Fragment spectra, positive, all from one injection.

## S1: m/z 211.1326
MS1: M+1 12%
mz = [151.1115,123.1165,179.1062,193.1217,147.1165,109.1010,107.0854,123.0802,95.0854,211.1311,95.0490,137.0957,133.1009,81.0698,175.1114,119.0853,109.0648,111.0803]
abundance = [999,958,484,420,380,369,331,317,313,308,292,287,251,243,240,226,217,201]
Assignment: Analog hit: Methyl jasmonate | CCC=CCC1C(=O)CCC1CC(=O)OC | [M+H]+ | delta -14.0157 | -CH2. Formula C12H18O3, [M+H]+. The formula is firmer than the structure. Retention time: 2.2 min. Energy setting: 32.
Fragment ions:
211.1311: C12H19O3+ precursor
193.1217: C12H17O2+
179.1062: C11H15O2+
175.1114: C12H15O+
151.1115: C10H15O+
147.1165: C11H15+
137.0957: C9H13O+
133.1009: C10H13+
119.0853: C9H11+
111.0803: C7H11O+
109.1010: C8H13+
109.0648: C7H9O+
107.0854: C8H11+
95.0854: C7H11+
95.0490: C6H7O+
81.0698: C6H9+

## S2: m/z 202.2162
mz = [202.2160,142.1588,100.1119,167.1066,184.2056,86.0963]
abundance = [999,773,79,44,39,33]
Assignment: Ion C12H28NO+, likely [M+H]+ of C12H27NO; structure open. Retention time: 2.2 min. Energy setting: 32.
Chance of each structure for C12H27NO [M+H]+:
4-(dibutylamino)butan-2-ol, CCCCN(CCCC)CCC(C)O (in silico), p=0.16
something else, p=0.84
Fragment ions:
202.2160: C12H28NO+ precursor
184.2056: C12H26N+
142.1588: C9H20N+
100.1119: C6H14N+
86.0963: C5H12N+

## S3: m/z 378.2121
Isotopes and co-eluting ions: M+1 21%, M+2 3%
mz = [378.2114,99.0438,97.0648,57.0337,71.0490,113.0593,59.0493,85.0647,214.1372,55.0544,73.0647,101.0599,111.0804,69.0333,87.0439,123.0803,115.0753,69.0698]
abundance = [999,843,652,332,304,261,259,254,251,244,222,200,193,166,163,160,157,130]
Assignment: Ion formula C17H32NO8+; adduct and structure open. Retention time: 2.3 min. Energy setting: 32.
Chance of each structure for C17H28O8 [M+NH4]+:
C(OCC(COCC1CO1)(COCC1CO1)COCC1CO1)C1CO1, p=0.12
something else, p=0.88
Fragment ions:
378.2114: C17H32NO8+ precursor
115.0753: C6H11O2+
113.0593: C6H9O2+
111.0804: C7H11O+
101.0599: C5H9O2+
99.0438: C5H7O2+
97.0648: C6H9O+
87.0439: C4H7O2+
85.0647: C5H9O+
73.0647: C4H9O+
71.0490: C4H7O+
69.0698: C5H9+
69.0333: C4H5O+
59.0493: C3H7O+
57.0337: C3H5O+
55.0544: C4H7+

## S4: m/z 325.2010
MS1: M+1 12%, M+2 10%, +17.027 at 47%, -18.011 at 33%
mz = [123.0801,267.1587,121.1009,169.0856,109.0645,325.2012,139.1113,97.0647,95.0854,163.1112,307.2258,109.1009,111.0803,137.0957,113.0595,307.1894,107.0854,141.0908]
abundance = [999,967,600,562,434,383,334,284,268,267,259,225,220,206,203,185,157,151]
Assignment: Ion formula C18H29O5+; adduct and structure open. Retention time: 2.3 min. Energy setting: 32.
Fragment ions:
325.2012: C18H29O5+ precursor
307.1894: C18H27O4+
267.1587: C15H23O4+
169.0856: C9H13O3+
163.1112: C11H15O+
141.0908: C8H13O2+
139.1113: C9H15O+
137.0957: C9H13O+
113.0595: C6H9O2+
111.0803: C7H11O+
109.1009: C8H13+
109.0645: C7H9O+
107.0854: C8H11+
97.0647: C6H9O+
95.0854: C7H11+

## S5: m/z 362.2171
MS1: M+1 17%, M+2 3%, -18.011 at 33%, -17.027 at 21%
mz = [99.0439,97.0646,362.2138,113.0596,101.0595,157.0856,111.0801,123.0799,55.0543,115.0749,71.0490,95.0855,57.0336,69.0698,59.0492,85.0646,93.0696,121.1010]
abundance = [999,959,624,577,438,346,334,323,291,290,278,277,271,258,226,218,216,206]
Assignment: Unassigned. Retention time: 2.4 min. Energy setting: 32.

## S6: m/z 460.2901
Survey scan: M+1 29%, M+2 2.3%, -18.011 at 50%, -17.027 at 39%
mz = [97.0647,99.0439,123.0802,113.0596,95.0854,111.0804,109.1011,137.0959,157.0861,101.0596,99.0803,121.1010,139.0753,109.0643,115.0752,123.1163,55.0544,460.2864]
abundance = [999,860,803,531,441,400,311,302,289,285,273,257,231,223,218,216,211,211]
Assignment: Ion formula probably C23H42NO8+. Retention time: 2.3 min. Energy setting: 32.
Fragment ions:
460.2864: C23H42NO8+ precursor
157.0861: C8H13O3+
139.0753: C8H11O2+
137.0959: C9H13O+
115.0752: C6H11O2+
113.0596: C6H9O2+
111.0804: C7H11O+
109.1011: C8H13+
109.0643: C7H9O+
101.0596: C5H9O2+
99.0803: C6H11O+
99.0439: C5H7O2+
97.0647: C6H9O+
95.0854: C7H11+
55.0544: C4H7+

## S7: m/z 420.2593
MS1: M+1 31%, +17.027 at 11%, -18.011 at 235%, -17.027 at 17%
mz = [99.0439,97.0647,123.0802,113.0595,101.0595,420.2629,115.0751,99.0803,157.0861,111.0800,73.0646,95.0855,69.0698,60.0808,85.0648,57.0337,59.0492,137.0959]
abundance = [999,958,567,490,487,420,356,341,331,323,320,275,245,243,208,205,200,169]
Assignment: Ion formula C20H38NO8+; adduct and structure open. Retention time: 2.4 min. Energy setting: 32.
Fragment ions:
420.2629: C20H38NO8+ precursor
157.0861: C8H13O3+
137.0959: C9H13O+
115.0751: C6H11O2+
113.0595: C6H9O2+
111.0800: C7H11O+
101.0595: C5H9O2+
99.0803: C6H11O+
99.0439: C5H7O2+
97.0647: C6H9O+
95.0855: C7H11+
85.0648: C5H9O+
73.0646: C4H9O+
69.0698: C5H9+
59.0492: C3H7O+
57.0337: C3H5O+

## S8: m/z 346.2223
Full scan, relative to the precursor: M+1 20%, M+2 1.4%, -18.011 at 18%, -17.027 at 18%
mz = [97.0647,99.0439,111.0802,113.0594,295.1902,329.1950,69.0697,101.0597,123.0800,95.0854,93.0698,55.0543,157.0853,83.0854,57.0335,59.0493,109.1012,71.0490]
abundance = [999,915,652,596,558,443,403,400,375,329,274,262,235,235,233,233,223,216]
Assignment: Ion formula C17H32NO6+; adduct and structure open. Retention time: 2.2 min. Energy setting: 32.
Fragment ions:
329.1950: C17H29O6+
157.0853: C8H13O3+
113.0594: C6H9O2+
111.0802: C7H11O+
109.1012: C8H13+
101.0597: C5H9O2+
99.0439: C5H7O2+
97.0647: C6H9O+
95.0854: C7H11+
93.0698: C7H9+
83.0854: C6H11+
71.0490: C4H7O+
69.0697: C5H9+
59.0493: C3H7O+
57.0335: C3H5O+
55.0543: C4H7+

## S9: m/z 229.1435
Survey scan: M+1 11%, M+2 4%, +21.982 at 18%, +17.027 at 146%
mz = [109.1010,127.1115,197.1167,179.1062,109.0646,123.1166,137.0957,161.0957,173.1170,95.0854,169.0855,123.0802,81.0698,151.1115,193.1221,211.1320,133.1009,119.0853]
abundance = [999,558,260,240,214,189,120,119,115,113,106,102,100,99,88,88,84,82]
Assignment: Ion formula C12H21O4+; adduct and structure open. Class: Keto acids and derivatives. Retention time: 2.3 min. Energy setting: 32.
Fragment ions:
211.1320: C12H19O3+
197.1167: C11H17O3+
193.1221: C12H17O2+
179.1062: C11H15O2+
173.1170: C9H17O3+
169.0855: C9H13O3+
161.0957: C11H13O+
151.1115: C10H15O+
137.0957: C9H13O+
133.1009: C10H13+
127.1115: C8H15O+
119.0853: C9H11+
109.1010: C8H13+
109.0646: C7H9O+
95.0854: C7H11+
81.0698: C6H9+

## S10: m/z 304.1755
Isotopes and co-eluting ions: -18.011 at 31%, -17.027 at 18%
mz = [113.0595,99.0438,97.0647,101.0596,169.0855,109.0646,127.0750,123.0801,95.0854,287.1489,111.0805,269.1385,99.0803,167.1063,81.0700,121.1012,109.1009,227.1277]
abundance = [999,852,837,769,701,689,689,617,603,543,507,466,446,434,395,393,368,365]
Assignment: Ion C14H26NO6+, likely [M+NH4]+ of C14H22O6; structure open. Retention time: 2.4 min. Energy setting: 32.
Fragment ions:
287.1489: C14H23O6+
269.1385: C14H21O5+
227.1277: C12H19O4+
169.0855: C9H13O3+
167.1063: C10H15O2+
127.0750: C7H11O2+
113.0595: C6H9O2+
111.0805: C7H11O+
109.1009: C8H13+
109.0646: C7H9O+
101.0596: C5H9O2+
99.0803: C6H11O+
99.0438: C5H7O2+
97.0647: C6H9O+
95.0854: C7H11+
81.0700: C6H9+

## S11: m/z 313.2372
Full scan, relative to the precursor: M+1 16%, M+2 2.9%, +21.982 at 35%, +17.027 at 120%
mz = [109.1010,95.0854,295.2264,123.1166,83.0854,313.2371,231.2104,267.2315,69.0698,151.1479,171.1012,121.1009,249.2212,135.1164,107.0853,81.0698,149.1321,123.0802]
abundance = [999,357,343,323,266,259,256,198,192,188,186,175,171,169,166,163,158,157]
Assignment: Ion formula C18H33O4+; adduct and structure open. Retention time: 2.2 min. Energy setting: 32.
Fragment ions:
313.2371: C18H33O4+ precursor
295.2264: C18H31O3+
267.2315: C17H31O2+
249.2212: C17H29O+
231.2104: C17H27+
171.1012: C9H15O3+
151.1479: C11H19+
149.1321: C11H17+
135.1164: C10H15+
109.1010: C8H13+
107.0853: C8H11+
95.0854: C7H11+
83.0854: C6H11+
81.0698: C6H9+
69.0698: C5H9+

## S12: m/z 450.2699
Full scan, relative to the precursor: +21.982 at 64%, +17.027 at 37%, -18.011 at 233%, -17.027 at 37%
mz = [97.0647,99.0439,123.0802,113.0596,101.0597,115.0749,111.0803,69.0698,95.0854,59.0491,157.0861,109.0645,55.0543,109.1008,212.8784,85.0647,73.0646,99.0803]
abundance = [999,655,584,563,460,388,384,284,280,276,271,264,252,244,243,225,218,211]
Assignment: Ion C21H40NO9+, likely [M+NH4]+ of C21H36O9; structure open. Retention time: 2.4 min. Energy setting: 32.
Fragment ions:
157.0861: C8H13O3+
115.0749: C6H11O2+
113.0596: C6H9O2+
111.0803: C7H11O+
109.1008: C8H13+
109.0645: C7H9O+
101.0597: C5H9O2+
99.0803: C6H11O+
99.0439: C5H7O2+
97.0647: C6H9O+
95.0854: C7H11+
85.0647: C5H9O+
73.0646: C4H9O+
69.0698: C5H9+
59.0491: C3H7O+
55.0543: C4H7+

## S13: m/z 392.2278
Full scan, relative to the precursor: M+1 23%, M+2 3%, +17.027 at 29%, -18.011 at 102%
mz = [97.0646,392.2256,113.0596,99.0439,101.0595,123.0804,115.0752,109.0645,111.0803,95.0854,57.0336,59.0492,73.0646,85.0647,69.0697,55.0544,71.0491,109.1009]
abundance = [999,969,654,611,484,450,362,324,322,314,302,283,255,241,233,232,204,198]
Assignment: Ion C18H34NO8+, likely [M+NH4]+ of C18H30O8; structure open. Retention time: 2.2 min. Energy setting: 32.
Fragment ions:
392.2256: C18H34NO8+ precursor
115.0752: C6H11O2+
113.0596: C6H9O2+
111.0803: C7H11O+
109.1009: C8H13+
109.0645: C7H9O+
101.0595: C5H9O2+
99.0439: C5H7O2+
97.0646: C6H9O+
95.0854: C7H11+
85.0647: C5H9O+
73.0646: C4H9O+
71.0491: C4H7O+
69.0697: C5H9+
59.0492: C3H7O+
57.0336: C3H5O+
55.0544: C4H7+

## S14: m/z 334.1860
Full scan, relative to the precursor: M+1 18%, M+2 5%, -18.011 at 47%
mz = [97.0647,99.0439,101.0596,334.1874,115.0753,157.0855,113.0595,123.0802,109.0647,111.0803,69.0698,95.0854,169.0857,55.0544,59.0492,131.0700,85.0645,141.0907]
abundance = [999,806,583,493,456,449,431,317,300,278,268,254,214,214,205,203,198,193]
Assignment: Ion C15H28NO7+, likely [M+NH4]+ of C15H24O7; structure open. Retention time: 2.4 min. Energy setting: 32.
Fragment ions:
334.1874: C15H28NO7+ precursor
169.0857: C9H13O3+
157.0855: C8H13O3+
141.0907: C8H13O2+
131.0700: C6H11O3+
115.0753: C6H11O2+
113.0595: C6H9O2+
111.0803: C7H11O+
109.0647: C7H9O+
101.0596: C5H9O2+
99.0439: C5H7O2+
97.0647: C6H9O+
95.0854: C7H11+
85.0645: C5H9O+
69.0698: C5H9+
59.0492: C3H7O+
55.0544: C4H7+

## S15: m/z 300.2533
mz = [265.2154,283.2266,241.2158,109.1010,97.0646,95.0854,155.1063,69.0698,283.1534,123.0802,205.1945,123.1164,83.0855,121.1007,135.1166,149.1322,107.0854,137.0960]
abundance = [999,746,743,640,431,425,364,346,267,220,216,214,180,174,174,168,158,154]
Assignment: Ion C17H34NO3+, likely [M+NH4]+ of C17H30O3; structure open. Retention time: 2.4 min. Energy setting: 32.
Fragment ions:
283.2266: C17H31O3+
265.2154: C17H29O2+
241.2158: C15H29O2+
205.1945: C15H25+
155.1063: C9H15O2+
149.1322: C11H17+
137.0960: C9H13O+
135.1166: C10H15+
109.1010: C8H13+
107.0854: C8H11+
97.0646: C6H9O+
95.0854: C7H11+
83.0855: C6H11+
69.0698: C5H9+

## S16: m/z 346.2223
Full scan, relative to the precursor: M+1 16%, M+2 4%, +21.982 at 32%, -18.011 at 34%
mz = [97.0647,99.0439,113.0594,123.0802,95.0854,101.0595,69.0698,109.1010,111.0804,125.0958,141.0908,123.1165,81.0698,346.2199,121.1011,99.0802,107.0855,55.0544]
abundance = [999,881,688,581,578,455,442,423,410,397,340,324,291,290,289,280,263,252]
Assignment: Ion formula C17H32NO6+; adduct and structure open. Retention time: 2.3 min. Energy setting: 32.
Fragment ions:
346.2199: C17H32NO6+ precursor
141.0908: C8H13O2+
125.0958: C8H13O+
113.0594: C6H9O2+
111.0804: C7H11O+
109.1010: C8H13+
107.0855: C8H11+
101.0595: C5H9O2+
99.0802: C6H11O+
99.0439: C5H7O2+
97.0647: C6H9O+
95.0854: C7H11+
81.0698: C6H9+
69.0698: C5H9+
55.0544: C4H7+

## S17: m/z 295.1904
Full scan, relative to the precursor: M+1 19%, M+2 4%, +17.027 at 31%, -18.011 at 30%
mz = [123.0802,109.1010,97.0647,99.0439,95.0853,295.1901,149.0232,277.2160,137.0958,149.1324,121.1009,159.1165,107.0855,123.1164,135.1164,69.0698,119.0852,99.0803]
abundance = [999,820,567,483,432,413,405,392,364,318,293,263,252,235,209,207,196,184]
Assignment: Ion formula C17H27O4+; adduct and structure open. Retention time: 2.3 min. Energy setting: 32.
Fragment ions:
295.1901: C17H27O4+ precursor
159.1165: C12H15+
149.1324: C11H17+
149.0232: C8H5O3+
137.0958: C9H13O+
135.1164: C10H15+
119.0852: C9H11+
109.1010: C8H13+
107.0855: C8H11+
99.0803: C6H11O+
99.0439: C5H7O2+
97.0647: C6H9O+
95.0853: C7H11+
69.0698: C5H9+

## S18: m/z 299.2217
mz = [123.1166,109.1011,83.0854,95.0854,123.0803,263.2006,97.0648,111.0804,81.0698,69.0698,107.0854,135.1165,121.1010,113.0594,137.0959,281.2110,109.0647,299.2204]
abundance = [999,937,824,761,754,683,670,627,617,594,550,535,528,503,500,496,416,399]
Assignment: Ion formula C17H31O4+; adduct and structure open. Retention time: 2.3 min. Energy setting: 32.
Fragment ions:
299.2204: C17H31O4+ precursor
281.2110: C17H29O3+
263.2006: C17H27O2+
137.0959: C9H13O+
135.1165: C10H15+
113.0594: C6H9O2+
111.0804: C7H11O+
109.1011: C8H13+
109.0647: C7H9O+
107.0854: C8H11+
97.0648: C6H9O+
95.0854: C7H11+
83.0854: C6H11+
81.0698: C6H9+
69.0698: C5H9+

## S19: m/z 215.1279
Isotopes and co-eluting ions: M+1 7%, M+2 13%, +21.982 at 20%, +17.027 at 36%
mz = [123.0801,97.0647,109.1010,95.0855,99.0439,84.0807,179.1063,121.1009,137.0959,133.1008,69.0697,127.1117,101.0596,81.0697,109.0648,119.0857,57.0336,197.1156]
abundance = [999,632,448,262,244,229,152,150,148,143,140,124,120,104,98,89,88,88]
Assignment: Level 4: C11H19O4+. Retention time: 2.3 min. Energy setting: 32.
Fragment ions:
179.1063: C11H15O2+
137.0959: C9H13O+
133.1008: C10H13+
127.1117: C8H15O+
119.0857: C9H11+
109.1010: C8H13+
109.0648: C7H9O+
101.0596: C5H9O2+
99.0439: C5H7O2+
97.0647: C6H9O+
95.0855: C7H11+
81.0697: C6H9+
69.0697: C5H9+
57.0336: C3H5O+

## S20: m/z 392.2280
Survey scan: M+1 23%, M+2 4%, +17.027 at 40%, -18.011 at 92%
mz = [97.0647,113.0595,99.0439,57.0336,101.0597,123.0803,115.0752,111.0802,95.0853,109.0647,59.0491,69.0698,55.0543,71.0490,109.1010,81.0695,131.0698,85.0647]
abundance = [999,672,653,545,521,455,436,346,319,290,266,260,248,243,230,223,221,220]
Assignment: Ion C18H34NO8+, likely [M+NH4]+ of C18H30O8; structure open. Retention time: 2.4 min. Energy setting: 32.
Fragment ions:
131.0698: C6H11O3+
115.0752: C6H11O2+
113.0595: C6H9O2+
111.0802: C7H11O+
109.1010: C8H13+
109.0647: C7H9O+
101.0597: C5H9O2+
99.0439: C5H7O2+
97.0647: C6H9O+
95.0853: C7H11+
85.0647: C5H9O+
81.0695: C6H9+
71.0490: C4H7O+
69.0698: C5H9+
59.0491: C3H7O+
57.0336: C3H5O+
55.0543: C4H7+

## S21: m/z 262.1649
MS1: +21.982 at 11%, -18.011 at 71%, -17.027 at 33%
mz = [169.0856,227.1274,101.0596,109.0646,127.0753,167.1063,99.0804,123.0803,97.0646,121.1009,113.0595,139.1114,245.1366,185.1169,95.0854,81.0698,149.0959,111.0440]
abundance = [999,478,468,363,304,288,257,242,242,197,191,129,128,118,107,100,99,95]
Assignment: Ion formula C12H24NO5+; adduct and structure open. Retention time: 2.3 min. Energy setting: 32.
Fragment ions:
245.1366: C12H21O5+
227.1274: C12H19O4+
185.1169: C10H17O3+
169.0856: C9H13O3+
167.1063: C10H15O2+
149.0959: C10H13O+
139.1114: C9H15O+
127.0753: C7H11O2+
113.0595: C6H9O2+
111.0440: C6H7O2+
109.0646: C7H9O+
101.0596: C5H9O2+
99.0804: C6H11O+
97.0646: C6H9O+
95.0854: C7H11+
81.0698: C6H9+

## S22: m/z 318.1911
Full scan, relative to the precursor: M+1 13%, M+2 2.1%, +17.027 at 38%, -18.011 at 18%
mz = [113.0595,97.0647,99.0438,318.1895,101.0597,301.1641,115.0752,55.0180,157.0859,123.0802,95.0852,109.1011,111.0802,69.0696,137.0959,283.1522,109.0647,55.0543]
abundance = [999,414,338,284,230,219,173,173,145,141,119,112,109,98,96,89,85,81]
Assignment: Ion formula C15H28NO6+; adduct and structure open. Retention time: 2.3 min. Energy setting: 32.
Fragment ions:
318.1895: C15H28NO6+ precursor
301.1641: C15H25O6+
283.1522: C15H23O5+
157.0859: C8H13O3+
137.0959: C9H13O+
115.0752: C6H11O2+
113.0595: C6H9O2+
111.0802: C7H11O+
109.1011: C8H13+
109.0647: C7H9O+
101.0597: C5H9O2+
99.0438: C5H7O2+
97.0647: C6H9O+
95.0852: C7H11+
69.0696: C5H9+
55.0543: C4H7+
55.0180: C3H3O+

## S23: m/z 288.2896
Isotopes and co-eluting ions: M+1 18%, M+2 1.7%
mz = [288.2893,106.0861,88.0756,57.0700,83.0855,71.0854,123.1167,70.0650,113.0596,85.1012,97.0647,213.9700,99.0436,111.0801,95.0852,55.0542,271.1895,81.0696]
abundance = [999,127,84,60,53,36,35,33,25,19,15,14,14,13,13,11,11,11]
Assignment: Ion formula C17H38NO2+; adduct and structure open. Retention time: 2.4 min. Energy setting: 32.
Fragment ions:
288.2893: C17H38NO2+ precursor
111.0801: C7H11O+
97.0647: C6H9O+
95.0852: C7H11+
85.1012: C6H13+
83.0855: C6H11+
81.0696: C6H9+
71.0854: C5H11+
57.0700: C4H9+
55.0542: C4H7+

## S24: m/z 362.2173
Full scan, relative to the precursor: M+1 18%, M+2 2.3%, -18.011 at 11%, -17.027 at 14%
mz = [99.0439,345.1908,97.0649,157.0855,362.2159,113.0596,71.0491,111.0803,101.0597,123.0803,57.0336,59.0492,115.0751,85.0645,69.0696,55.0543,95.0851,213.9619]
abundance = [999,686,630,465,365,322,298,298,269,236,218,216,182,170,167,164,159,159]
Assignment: Ion C17H32NO7+, likely [M+NH4]+ of C17H28O7; structure open. Retention time: 2.3 min. Energy setting: 32.
Fragment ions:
362.2159: C17H32NO7+ precursor
345.1908: C17H29O7+
157.0855: C8H13O3+
115.0751: C6H11O2+
113.0596: C6H9O2+
111.0803: C7H11O+
101.0597: C5H9O2+
99.0439: C5H7O2+
97.0649: C6H9O+
95.0851: C7H11+
85.0645: C5H9O+
71.0491: C4H7O+
69.0696: C5H9+
59.0492: C3H7O+
57.0336: C3H5O+
55.0543: C4H7+

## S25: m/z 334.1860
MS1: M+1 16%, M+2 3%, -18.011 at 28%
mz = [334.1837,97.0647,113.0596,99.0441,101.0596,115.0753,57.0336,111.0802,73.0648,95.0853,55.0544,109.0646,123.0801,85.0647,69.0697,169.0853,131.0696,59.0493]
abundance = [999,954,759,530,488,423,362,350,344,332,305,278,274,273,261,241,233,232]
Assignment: Ion C15H28NO7+, likely [M+NH4]+ of C15H24O7; structure open. Retention time: 2.3 min. Energy setting: 32.
Fragment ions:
334.1837: C15H28NO7+ precursor
169.0853: C9H13O3+
131.0696: C6H11O3+
115.0753: C6H11O2+
113.0596: C6H9O2+
111.0802: C7H11O+
109.0646: C7H9O+
101.0596: C5H9O2+
99.0441: C5H7O2+
97.0647: C6H9O+
95.0853: C7H11+
85.0647: C5H9O+
73.0648: C4H9O+
69.0697: C5H9+
59.0493: C3H7O+
57.0336: C3H5O+
55.0544: C4H7+

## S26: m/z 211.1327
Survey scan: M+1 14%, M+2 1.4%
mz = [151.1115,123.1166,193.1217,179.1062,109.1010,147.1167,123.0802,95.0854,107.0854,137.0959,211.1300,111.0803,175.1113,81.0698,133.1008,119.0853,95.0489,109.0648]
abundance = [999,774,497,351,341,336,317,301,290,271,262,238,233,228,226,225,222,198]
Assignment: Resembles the [M+H-H2O]+ spectrum of 2-(6-hydroxy-6-methyloctyl)-2H-furan-5-one (CCC(C)(O)CCCCCC1C=CC(=O)O1, m/z 209.1536); the precursor differs by +O -CH2. Ion formula C12H19O3+. The scaffold is a hypothesis. Retention time: 2.4 min. Energy setting: 32.
Fragment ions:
193.1217: C12H17O2+
175.1113: C12H15O+
151.1115: C10H15O+
147.1167: C11H15+
137.0959: C9H13O+
133.1008: C10H13+
119.0853: C9H11+
111.0803: C7H11O+
109.1010: C8H13+
109.0648: C7H9O+
107.0854: C8H11+
95.0854: C7H11+
95.0489: C6H7O+
81.0698: C6H9+

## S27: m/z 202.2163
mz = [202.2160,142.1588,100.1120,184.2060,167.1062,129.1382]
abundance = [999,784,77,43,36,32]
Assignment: Ion C12H28NO+, likely [M+H]+ of C12H27NO; structure open. Class: Organonitrogen compounds. Retention time: 2.4 min. Energy setting: 32.
Chance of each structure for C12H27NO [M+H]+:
4-(dibutylamino)butan-2-ol, CCCCN(CCCC)CCC(C)O (in silico), p=0.16
something else, p=0.84
Fragment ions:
202.2160: C12H28NO+ precursor
184.2060: C12H26N+
142.1588: C9H20N+
100.1120: C6H14N+

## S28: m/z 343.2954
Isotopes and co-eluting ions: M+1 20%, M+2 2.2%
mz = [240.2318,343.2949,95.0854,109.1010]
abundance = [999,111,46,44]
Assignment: [M+H]+, C19H38N2O3, CCCCCCCCCCCC(=O)NCCC[N+](C)(C)CC(=O)[O-], Lauramidopropyl betaine [level 2] Chain isomers are possible. Retention time: 2.3 min. Energy setting: 32.
Fragment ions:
343.2949: C19H39N2O3+ precursor
240.2318: C15H30NO+
109.1010: C8H13+
95.0854: C7H11+

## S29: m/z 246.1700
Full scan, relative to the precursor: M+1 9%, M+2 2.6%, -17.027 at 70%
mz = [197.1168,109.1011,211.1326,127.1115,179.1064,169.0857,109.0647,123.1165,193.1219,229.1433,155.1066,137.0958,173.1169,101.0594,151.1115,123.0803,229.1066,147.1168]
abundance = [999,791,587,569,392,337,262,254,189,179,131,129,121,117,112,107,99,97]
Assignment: Ion formula C12H24NO4+; adduct and structure open. Class: Keto acids and derivatives. Retention time: 2.3 min. Energy setting: 32.
Fragment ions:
229.1433: C12H21O4+
211.1326: C12H19O3+
197.1168: C11H17O3+
193.1219: C12H17O2+
179.1064: C11H15O2+
173.1169: C9H17O3+
169.0857: C9H13O3+
155.1066: C9H15O2+
151.1115: C10H15O+
147.1168: C11H15+
137.0958: C9H13O+
127.1115: C8H15O+
109.1011: C8H13+
109.0647: C7H9O+
101.0594: C5H9O2+

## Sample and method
Organism: Mus musculus
MS platform: Thermo Q Exactive HF hybrid Orbitrap
Medium: standard chow diet
Material: liver
Data set: Untargeted lipidomics of WT and Cyp2c44(-/-) mice liver.
Accession: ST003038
